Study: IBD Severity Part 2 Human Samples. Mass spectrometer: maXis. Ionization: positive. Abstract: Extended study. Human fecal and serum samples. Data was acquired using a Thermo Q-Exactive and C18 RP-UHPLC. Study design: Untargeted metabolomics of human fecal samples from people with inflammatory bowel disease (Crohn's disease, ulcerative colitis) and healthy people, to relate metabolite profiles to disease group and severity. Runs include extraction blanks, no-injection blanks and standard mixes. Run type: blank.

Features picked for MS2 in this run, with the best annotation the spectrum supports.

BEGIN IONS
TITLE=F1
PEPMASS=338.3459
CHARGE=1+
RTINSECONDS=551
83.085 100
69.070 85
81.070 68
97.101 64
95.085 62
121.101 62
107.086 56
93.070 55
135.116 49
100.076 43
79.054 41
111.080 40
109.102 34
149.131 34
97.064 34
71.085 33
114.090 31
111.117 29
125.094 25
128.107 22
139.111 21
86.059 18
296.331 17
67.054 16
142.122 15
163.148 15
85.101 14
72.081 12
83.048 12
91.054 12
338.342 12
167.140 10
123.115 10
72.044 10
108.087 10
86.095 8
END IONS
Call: Likely formula C22H43NO ([M+H]+, ion C22H44NO+). (p = 0.91).
Annotated peaks: 338.342 C22H44NO+ precursor | 296.331 C20H42N+ loss of C2H2O | 167.140 C11H19O+ | 163.148 C12H19+ | 149.131 C11H17+ | 142.122 C8H16NO+ | 139.111 C9H15O+ | 135.116 C10H15+ | 128.107 C7H14NO+ | 125.094 C8H13O+ | 123.115 C9H15+ | 121.101 C9H13+ | 114.090 C6H12NO+ | 111.117 C8H15+ | 111.080 C7H11O+ | 109.102 C8H13+ | 107.086 C8H11+ | 100.076 C5H10NO+ | 97.101 C7H13+ | 97.064 C6H9O+ | 95.085 C7H11+ | 93.070 C7H9+ | 91.054 C7H7+ | 86.095 C5H12N+ | 86.059 C4H8NO+ | 85.101 C6H13+ | 83.085 C6H11+ | 83.048 C5H7O+ | 81.070 C6H9+ | 79.054 C6H7+ | 72.081 C4H10N+ | 72.044 C3H6NO+ | 71.085 C5H11+ | 69.070 C5H9+ | 67.054 C5H7+

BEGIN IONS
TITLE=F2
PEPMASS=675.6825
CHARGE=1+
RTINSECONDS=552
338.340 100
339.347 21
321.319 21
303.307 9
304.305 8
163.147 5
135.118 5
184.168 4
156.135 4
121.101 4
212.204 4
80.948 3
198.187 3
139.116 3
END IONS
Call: Ion formula C44H87N2O2+; adduct and structure open. (p = 0.97).
Annotated peaks: 338.340 C22H44NO+ | 184.168 C11H22NO+ | 163.147 C12H19+ | 135.118 C10H15+

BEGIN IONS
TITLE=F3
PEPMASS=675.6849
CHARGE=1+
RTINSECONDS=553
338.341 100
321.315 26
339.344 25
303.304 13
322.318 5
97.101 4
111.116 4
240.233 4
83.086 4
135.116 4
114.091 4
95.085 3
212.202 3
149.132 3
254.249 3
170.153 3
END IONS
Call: Ion formula C44H87N2O2+; adduct and structure open. Class: Fatty Acyls. (p = 0.99).
Annotated peaks: 338.341 C22H44NO+ | 321.315 C22H41O+ | 303.304 C22H39+ | 111.116 C8H15+ | 97.101 C7H13+

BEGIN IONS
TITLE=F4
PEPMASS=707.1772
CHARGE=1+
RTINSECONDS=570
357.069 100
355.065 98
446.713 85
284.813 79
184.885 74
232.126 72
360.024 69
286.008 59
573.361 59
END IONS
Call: Ion formula C30H36NaO18+; adduct and structure open. Another ion of the same compound would help confirm this. (p = 0.96)

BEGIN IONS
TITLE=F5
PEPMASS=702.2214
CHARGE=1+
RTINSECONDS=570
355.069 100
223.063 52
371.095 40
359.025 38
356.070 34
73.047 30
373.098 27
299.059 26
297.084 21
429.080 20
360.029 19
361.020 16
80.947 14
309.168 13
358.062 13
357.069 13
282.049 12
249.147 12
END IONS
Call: Ion formula C30H40NO18+; adduct and structure open. (p = 1.00).
Annotated peaks: 371.095 C16H19O10+ | 355.069 C8H19O15+ | 309.168 C17H25O5+ | 299.059 C9H15O11+ | 249.147 C15H21O3+
